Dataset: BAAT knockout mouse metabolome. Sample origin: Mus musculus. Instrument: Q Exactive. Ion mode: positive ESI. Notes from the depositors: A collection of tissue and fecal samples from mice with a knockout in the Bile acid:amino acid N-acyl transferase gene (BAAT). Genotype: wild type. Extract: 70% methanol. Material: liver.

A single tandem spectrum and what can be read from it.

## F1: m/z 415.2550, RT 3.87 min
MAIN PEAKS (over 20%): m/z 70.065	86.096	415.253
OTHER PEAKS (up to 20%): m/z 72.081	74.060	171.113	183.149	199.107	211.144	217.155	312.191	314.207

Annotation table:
F1 (415.2550): Ion C19H35N4O6+, likely [M+H]+ of C19H34N4O6; structure open.
